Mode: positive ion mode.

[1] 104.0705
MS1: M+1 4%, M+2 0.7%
pic 56.0494 / 100 [C3H6N+ loss of CH4O2]; pic 57.0335 / 8 [C3H5O+ loss of CH5NO];
pic 61.0106 / 14; pic 74.0599 / 6 [C3H8NO+ loss of CH2O];
pic 104.0705 / 12 [precursor]
Ion formula C4H10NO2+; adduct and structure open. tR 9.3 min. CE 50.

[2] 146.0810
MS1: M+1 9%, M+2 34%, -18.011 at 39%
pic 45.9026 / 31; pic 56.0495 / 100 [C3H6N+ loss of C3H6O3];
pic 57.0335 / 52 [C3H5O+ loss of C3H7NO2]; pic 58.0652 / 36 [C3H8N+ loss of C3H4O3];
pic 74.0597 / 32 [C3H8NO+ loss of C3H4O2]; pic 81.0334 / 54 [C5H5O+ loss of CH7NO2];
pic 82.0648 / 56 [C5H8N+ loss of CH2O2 + H2O]; pic 83.0491 / 43 [C5H7O+ loss of CH5NO2];
pic 93.0796 / 31; pic 100.0755 / 47 [C5H10NO+ loss of CH2O2];
pic 102.0551 / 69 [C4H8NO2+ loss of C2H4O]; pic 128.0707 / 48 [C6H10NO2+ loss of H2O];
pic 146.0811 / 79 [precursor]
Ion C6H12NO3+, likely [M+H]+ of C6H11NO3; structure open. tR 9.3 min. CE 50.

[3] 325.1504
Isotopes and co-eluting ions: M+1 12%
pic 82.0653 / 6 [C5H8N+]; pic 107.0605 / 21 [C6H7N2+];
pic 120.0556 / 64 [C6H6N3+]; pic 121.0397 / 12 [C6H5N2O+];
pic 122.0713 / 8 [C6H8N3+]; pic 150.0660 / 18 [C7H8N3O+];
pic 166.0609 / 100 [C7H8N3O2+]; pic 215.8402 / 6;
pic 247.2303 / 6
Ion formula C14H21N4O5+; adduct and structure open. tR 9.4 min. CE 50.

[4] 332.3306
pic 58.0650 / 47 [C3H8N+]; pic 69.0697 / 10 [C5H9+];
pic 72.0808 / 9 [C4H10N+]; pic 84.0443 / 15;
pic 84.0806 / 5 [C5H10N+]; pic 86.0963 / 75 [C5H12N+];
pic 90.0549 / 11; pic 91.0541 / 100 [C7H7+];
pic 102.0552 / 7; pic 155.0813 / 4;
pic 201.0860 / 15; pic 215.1391 / 3;
pic 227.8950 / 2; pic 240.2679 / 22 [C16H34N+ loss of C7H8];
pic 310.0312 / 3; pic 332.3305 / 34 [precursor]
[M]+ of C23H42N: Benzyl-dimethyl-tetradecylammonium, CCCCCCCCCCCCCC[N+](C)(C)Cc1ccccc1, or an isomer much like it. tR 9.3 min. CE 50.
Chance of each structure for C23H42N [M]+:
- Benzyl-dimethyl-tetradecylammonium, CCCCCCCCCCCCCC[N+](C)(C)Cc1ccccc1 0.92
- not listed 0.08

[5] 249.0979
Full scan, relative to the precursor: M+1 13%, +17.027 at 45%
pic 70.0647 / 3; pic 72.0807 / 11;
pic 81.0450 / 8 [C4H5N2+]; pic 82.0526 / 5;
pic 83.0604 / 8 [C4H7N2+]; pic 84.0443 / 34 [C4H6NO+];
pic 86.0603 / 3; pic 93.0448 / 7 [C5H5N2+];
pic 95.0606 / 2; pic 108.0550 / 3;
pic 110.0711 / 100 [C5H8N3+]; pic 138.0669 / 3;
pic 148.0873 / 6 [C8H10N3+]; pic 166.0614 / 4 [C7H8N3O2+ loss of C4H5NO];
pic 176.0818 / 43 [C9H10N3O+ loss of C2H3NO2]; pic 204.0771 / 5 [C10H10N3O2+ loss of CH3NO];
pic 205.1710 / 3; pic 221.1031 / 30 [C10H13N4O2+ loss of CO];
pic 231.0883 / 3; pic 249.0982 / 14 [precursor]
Ion formula C11H13N4O3+; adduct and structure open. May be an in-source fragment. tR 9.3 min. CE 50.

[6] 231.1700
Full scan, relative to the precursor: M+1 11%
pic 55.0541 / 14 [C4H7+]; pic 69.0697 / 9;
pic 70.0650 / 8 [C4H8N+]; pic 71.0683 / 2;
pic 72.0807 / 100 [C4H10N+]; pic 84.0444 / 3;
pic 86.0963 / 79 [C5H12N+]
C11H22N2O3, [M+H]+: ValylIsoleucine or an isomer (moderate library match). CCC(C)C(NC(=O)C(N)C(C)C)C(=O)O. tR 9.4 min. CE 50.

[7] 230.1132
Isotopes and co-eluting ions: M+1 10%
pic 55.0541 / 4; pic 68.0494 / 4;
pic 70.0650 / 100 [C4H8N+]; pic 71.0490 / 10 [C4H7O+];
pic 71.0683 / 13; pic 72.0807 / 21 [C4H10N+];
pic 73.0841 / 12; pic 84.0443 / 16 [C4H6NO+];
pic 85.0477 / 11; pic 90.0547 / 13 [C3H8NO2+];
pic 96.0807 / 2; pic 97.0765 / 2;
pic 99.0190 / 3; pic 113.0708 / 10 [C5H9N2O+];
pic 115.0867 / 9 [C5H11N2O+]; pic 118.0864 / 3;
pic 119.0896 / 3; pic 139.0860 / 7 [C7H11N2O+ loss of C2H5NO3];
pic 141.0657 / 7 [C6H9N2O2+ loss of C3H7NO2]; pic 159.0764 / 8 [C6H11N2O3+ loss of C3H5NO];
pic 184.1072 / 23 [C8H14N3O2+ loss of CH2O2]; pic 212.1025 / 3;
pic 230.1134 / 69 [precursor]
Ion formula C9H16N3O4+; adduct and structure open. tR 9.4 min. CE 50.

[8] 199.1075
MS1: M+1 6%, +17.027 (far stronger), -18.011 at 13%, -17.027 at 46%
pic 51.9778 / 3; pic 56.0495 / 4;
pic 57.9597 / 3; pic 59.0606 / 3;
pic 60.0442 / 27 [C2H6NO+]; pic 67.0542 / 16 [C5H7+];
pic 69.0699 / 6 [C5H9+]; pic 70.0286 / 21 [C3H4NO+];
pic 70.0652 / 7 [C4H8N+]; pic 72.0807 / 5 [C4H10N+];
pic 84.0807 / 72 [C5H10N+]; pic 85.0395 / 100 [C3H5N2O+];
pic 86.0965 / 8 [C5H12N+]; pic 87.0551 / 9 [C3H7N2O+];
pic 97.0397 / 3; pic 98.0238 / 6 [C4H4NO2+];
pic 98.0961 / 4; pic 112.0757 / 19 [C6H10NO+ loss of C3H5NO2];
pic 113.0348 / 13 [C4H5N2O2+ loss of C5H10O]; pic 114.0423 / 16;
pic 115.0500 / 44 [C4H7N2O2+ loss of C5H8O]; pic 126.0913 / 15 [C7H12NO+ loss of C2H3NO2];
pic 143.0453 / 20 [C5H7N2O3+ loss of C4H8]; pic 151.0865 / 9 [C8H11N2O+ loss of CH4O2];
pic 153.1028 / 4 [C8H13N2O+ loss of CH2O2]; pic 154.0859 / 4 [C8H12NO2+ loss of CH3NO];
pic 169.0968 / 30 [C8H13N2O2+ loss of CH2O]; pic 171.1125 / 17 [C8H15N2O2+ loss of CO];
pic 180.0076 / 3; pic 181.0978 / 4 [C9H13N2O2+ loss of H2O];
pic 199.1076 / 65 [precursor]
Ion formula C9H15N2O3+; adduct and structure open. tR 9.3 min. CE 50.

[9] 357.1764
pic 70.0650 / 100 [C4H8N+]; pic 84.0807 / 13 [C5H10N+];
pic 86.0600 / 9 [C4H8NO+]; pic 86.0963 / 11 [C5H12N+];
pic 127.0869 / 3; pic 129.1022 / 6 [C6H13N2O+];
pic 130.0860 / 9 [C6H12NO2+]; pic 143.0816 / 2;
pic 147.1129 / 8 [C6H15N2O2+]; pic 155.0811 / 2;
pic 183.1488 / 17 [C10H19N2O+]; pic 187.1078 / 6 [C8H15N2O3+];
pic 260.1958 / 4
Ion C15H25N4O6+, likely [M+H]+ of C15H24N4O6; structure open. tR 9.3 min. CE 50.
Chance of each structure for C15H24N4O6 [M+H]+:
- CC(NC(=O)C1CCCN1C(=O)CNC(=O)C1CC(O)CN1)C(=O)O (in silico) 0.18
- not listed 0.82

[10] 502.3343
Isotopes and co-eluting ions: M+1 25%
pic 56.0497 / 5 [C3H6N+]; pic 60.0556 / 7;
pic 69.0698 / 16 [C5H9+]; pic 70.0650 / 87 [C4H8N+];
pic 72.0806 / 5 [C4H10N+]; pic 74.0599 / 32 [C3H8NO+];
pic 84.0445 / 7 [C4H6NO+]; pic 84.0807 / 3;
pic 86.0963 / 100 [C5H12N+]; pic 95.0603 / 7 [C5H7N2+];
pic 100.0508 / 4; pic 112.0866 / 19 [C5H10N3+];
pic 115.0867 / 16 [C5H11N2O+]; pic 116.0710 / 9 [C5H10NO2+];
pic 142.1228 / 5 [C8H16NO+]; pic 144.0769 / 4;
pic 158.0926 / 8 [C6H12N3O2+]; pic 175.1188 / 27 [C6H15N4O2+];
pic 187.1449 / 8; pic 197.1036 / 4;
pic 215.1396 / 7 [C10H19N2O3+]; pic 224.1058 / 3;
pic 229.1529 / 3; pic 241.1297 / 13 [C10H17N4O3+];
pic 259.1415 / 6; pic 271.1762 / 18 [C12H23N4O3+];
pic 276.1659 / 7 [C10H22N5O4+]; pic 288.2036 / 5 [C12H26N5O3+];
pic 345.2251 / 5; pic 354.2166 / 3;
pic 371.2421 / 7; pic 372.2246 / 10 [C16H30N5O5+];
pic 380.9446 / 4; pic 389.2510 / 84 [C16H33N6O5+];
pic 389.3118 / 6 [C19H41N4O4+]; pic 502.3342 / 49 [precursor]
Ion C22H44N7O6+, likely [M+H]+ of C22H43N7O6; structure open. tR 9.3 min. CE 50.

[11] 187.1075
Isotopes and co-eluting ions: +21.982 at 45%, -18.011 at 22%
pic 70.0650 / 100 [C4H8N+]; pic 77.8718 / 5;
pic 102.0549 / 6 [C4H8NO2+ loss of C4H7NO]; pic 116.0700 / 5 [C5H10NO2+ loss of C3H5NO];
pic 121.0616 / 4
Ion formula C8H15N2O3+; adduct and structure open. May be an in-source fragment. tR 9.4 min. CE 50.

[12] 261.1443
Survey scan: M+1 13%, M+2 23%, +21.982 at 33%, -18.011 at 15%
pic 58.0650 / 2; pic 69.0696 / 16 [C5H9+];
pic 84.0443 / 8 [C4H6NO+]; pic 86.0963 / 100 [C5H12N+];
pic 102.0551 / 2 [C4H8NO2+]; pic 130.0500 / 4 [C5H8NO3+];
pic 148.0598 / 7 [C5H10NO4+]
[M+H]+ of C11H20N2O5. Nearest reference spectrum Leu-Glu, CC(C)CC(N)C(=O)NC(CCC(=O)O)C(=O)O; the fit is partial, so an isomer is as likely. Could also be Isoleucylglutamate (CCC(C)C(N)C(=O)NC(CCC(=O)O)C(=O)O). tR 9.3 min. CE 50.

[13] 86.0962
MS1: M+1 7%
pic 41.0385 / 25 [C3H5+ loss of C2H7N]; pic 42.0338 / 4 [C2H4N+ loss of C3H8];
pic 43.0542 / 24 [C3H7+ loss of C2H5N]; pic 44.0494 / 81 [C2H6N+ loss of C3H6];
pic 57.0572 / 6; pic 58.0649 / 4 [C3H8N+ loss of C2H4];
pic 68.0493 / 4; pic 69.0334 / 3;
pic 69.0698 / 29 [C5H9+ loss of NH3]; pic 86.0963 / 100 [precursor]
Ion formula C5H12N+; adduct and structure open. tR 9.4 min. CE 50.

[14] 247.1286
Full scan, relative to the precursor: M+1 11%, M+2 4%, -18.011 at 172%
pic 50.9799 / 4; pic 55.0543 / 6 [C4H7+];
pic 56.0494 / 11 [C3H6N+]; pic 69.0698 / 6 [C5H9+];
pic 70.0650 / 39 [C4H8N+]; pic 72.0807 / 75 [C4H10N+];
pic 84.0443 / 100 [C4H6NO+]; pic 86.0964 / 37 [C5H12N+];
pic 88.0394 / 15 [C3H6NO2+]; pic 102.0550 / 15 [C4H8NO2+];
pic 118.0863 / 32 [C5H12NO2+]; pic 132.1020 / 7 [C6H14NO2+];
pic 155.1187 / 5 [C8H15N2O+ loss of C2H4O4]; pic 166.0868 / 4 [C9H12NO2+ loss of CH7NO3];
pic 183.1127 / 39 [C9H15N2O2+ loss of CH2O2 + H2O]; pic 201.1232 / 9 [C9H17N2O3+ loss of CH2O2];
pic 229.1191 / 7
Ion formula C10H19N2O5+; adduct and structure open. Likely class: Carboxylic acids and derivatives. tR 9.3 min. CE 50.

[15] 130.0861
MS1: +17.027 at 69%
pic 56.0496 / 9 [C3H6N+ loss of C3H6O2]; pic 56.9529 / 2;
pic 75.9257 / 2; pic 84.0442 / 37 [C4H6NO+ loss of C2H6O];
pic 84.0806 / 100 [C5H10N+ loss of CH2O2]; pic 130.0862 / 24 [precursor]
Ion formula C6H12NO2+; adduct and structure open. May be an in-source fragment. tR 9.4 min. CE 50.

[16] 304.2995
pic 58.0650 / 35 [C3H8N+]; pic 70.0287 / 7;
pic 70.0651 / 4; pic 74.0236 / 4;
pic 86.0962 / 35 [C5H12N+]; pic 91.0541 / 100 [C7H7+];
pic 110.0711 / 9; pic 127.0506 / 5;
pic 132.1022 / 3; pic 156.0763 / 5;
pic 201.1231 / 5; pic 212.2368 / 24 [C14H30N+ loss of C7H8];
pic 304.3003 / 32 [precursor]
[M]+ of C21H38N: Benzododecinium, CCCCCCCCCCCC[N+](C)(C)Cc1ccccc1, or an isomer much like it. Likely class: Benzene and substituted derivatives. tR 9.4 min. CE 50.
Chance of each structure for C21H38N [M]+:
- Benzododecinium, CCCCCCCCCCCC[N+](C)(C)Cc1ccccc1 0.93
- not listed 0.07

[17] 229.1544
pic 55.0541 / 7 [C4H7+]; pic 56.0494 / 4 [C3H6N+];
pic 70.0650 / 100 [C4H8N+]; pic 72.0807 / 80 [C4H10N+];
pic 84.0443 / 75 [C4H6NO+]; pic 86.0965 / 2;
pic 118.0861 / 18 [C5H12NO2+]; pic 137.1071 / 8 [C8H13N2+ loss of C3H8O3];
pic 138.0912 / 4 [C8H12NO+ loss of C3H9NO2]; pic 155.1179 / 2;
pic 183.1127 / 24 [C9H15N2O2+ loss of C2H6O]; pic 229.1551 / 2 [precursor]
Ion formula C11H21N2O3+; adduct and structure open. Likely class: Carboxylic acids and derivatives. May be an in-source fragment. tR 9.4 min. CE 50.

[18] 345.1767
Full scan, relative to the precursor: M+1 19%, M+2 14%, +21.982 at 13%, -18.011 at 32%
pic 70.0650 / 100 [C4H8N+]; pic 72.0811 / 4 [C4H10N+];
pic 74.0606 / 6 [C3H8NO+]; pic 116.0704 / 6 [C5H10NO2+];
pic 127.0870 / 6 [C6H11N2O+]; pic 127.9139 / 4;
pic 155.0812 / 6 [C7H11N2O2+]; pic 158.0912 / 5;
pic 187.1083 / 6 [C8H15N2O3+]; pic 202.9623 / 4;
pic 217.1184 / 10 [C9H17N2O4+]
Ion C14H25N4O6+, likely [M+H]+ of C14H24N4O6; structure open. Likely class: Polypeptides. tR 9.3 min. CE 50.
Chance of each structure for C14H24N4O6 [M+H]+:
- CC(NC(=O)C1CCCN1C(=O)CNC(=O)C(N)C(C)O)C(=O)O (in silico) 0.18
- not listed 0.82

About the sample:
MS platform: Thermo Orbitrap Exploris 240
This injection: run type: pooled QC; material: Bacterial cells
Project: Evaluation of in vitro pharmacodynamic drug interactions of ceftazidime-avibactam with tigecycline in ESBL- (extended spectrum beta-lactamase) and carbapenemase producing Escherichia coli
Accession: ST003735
